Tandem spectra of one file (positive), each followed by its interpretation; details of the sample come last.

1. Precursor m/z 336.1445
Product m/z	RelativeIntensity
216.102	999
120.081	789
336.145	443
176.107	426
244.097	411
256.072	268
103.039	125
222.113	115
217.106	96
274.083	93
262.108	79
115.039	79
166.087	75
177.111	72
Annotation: Ion formula C17H22NO6+; adduct and structure open. Confidence 0.97. It comes off at 3.1 min.
Annotated peaks: 336.145 precursor; 262.108 C14H16NO4+ (loss of C3H6O2); 256.072 C15H12O4+•; 244.097 C14H14NO3+ (loss of C3H8O3); 222.113 C12H16NO3+; 216.102 C13H14NO2+; 176.107 C11H14NO+; 166.087 C9H12NO2+; 115.039 C5H7O3+; 103.039 C4H7O3+

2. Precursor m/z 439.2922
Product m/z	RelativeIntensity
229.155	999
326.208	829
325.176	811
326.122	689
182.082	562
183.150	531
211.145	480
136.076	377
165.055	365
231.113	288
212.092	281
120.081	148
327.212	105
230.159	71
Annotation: Likely formula C22H38N4O5 ([M+H]+, ion C22H39N4O5+). Class: Polypeptides. Confidence 1.00. It comes off at 3.2 min.
Annotated peaks: 326.208 C16H28N3O4+; 325.176 C16H25N2O5+; 231.113 C13H15N2O2+; 229.155 C11H21N2O3+; 212.092 C10H14NO4+; 211.145 C11H19N2O2+; 183.150 C10H19N2O+; 182.082 C9H12NO3+; 165.055 C9H9O3+; 136.076 C8H10NO+

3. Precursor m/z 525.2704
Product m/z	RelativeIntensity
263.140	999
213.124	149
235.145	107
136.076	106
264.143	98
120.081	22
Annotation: Ion formula C28H37N4O6+; adduct and structure open. Class: Carboxylic acids and derivatives. Confidence 1.00. It comes off at 3.2 min.
Annotated peaks: 263.140 C14H19N2O3+; 235.145 C13H19N2O2+; 213.124 C10H17N2O3+; 136.076 C8H10NO+

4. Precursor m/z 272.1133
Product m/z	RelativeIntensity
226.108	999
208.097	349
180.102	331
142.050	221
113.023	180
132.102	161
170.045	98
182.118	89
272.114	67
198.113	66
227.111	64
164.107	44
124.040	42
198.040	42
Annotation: Likely formula C12H17NO6 ([M+H]+, ion C12H18NO6+). Class: Carboxylic acids and derivatives. Confidence 0.96. It comes off at 3.2 min.
Annotated peaks: 272.114 precursor; 226.108 C11H16NO4+ (loss of CH2O2); 208.097 C11H14NO3+ (loss of CH2O2 + H2O); 198.113 C10H16NO3+ (loss of C2H2O3); 198.040 C8H8NO5+ (loss of C4H10O); 182.118 C10H16NO2+ (loss of C2H2O4); 180.102 C10H14NO2+ (loss of C2H4O4); 170.045 C7H8NO4+; 164.107 C10H14NO+; 142.050 C6H8NO3+; 132.102 C6H14NO2+; 124.040 C6H6NO2+; 113.023 C5H5O3+

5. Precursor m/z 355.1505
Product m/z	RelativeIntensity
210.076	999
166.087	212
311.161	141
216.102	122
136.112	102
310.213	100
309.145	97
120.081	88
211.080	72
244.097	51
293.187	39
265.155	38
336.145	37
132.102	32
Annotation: Likely formula C16H22N2O7 ([M+H]+, ion C16H23N2O7+). Class: Carboxylic acids and derivatives. Confidence 0.90. It comes off at 3.2 min.
Annotated peaks: 311.161 C15H23N2O5+ (loss of CO2); 309.145 C15H21N2O5+ (loss of CH2O2); 244.097 C14H14NO3+; 216.102 C13H14NO2+; 210.076 C10H12NO4+; 166.087 C9H12NO2+; 136.112 C9H14N+

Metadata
Species: Bacillus sp. YR335
Acquired on: Q Exactive
Run details: material: culture supernatant; medium: R2A; extract: methanol-water (1:1); strain: Bacillus sp. YR335; method: C18 reverse phase, positive mode, Q Exactive
Data set: Populus trees 153 microbial isolates
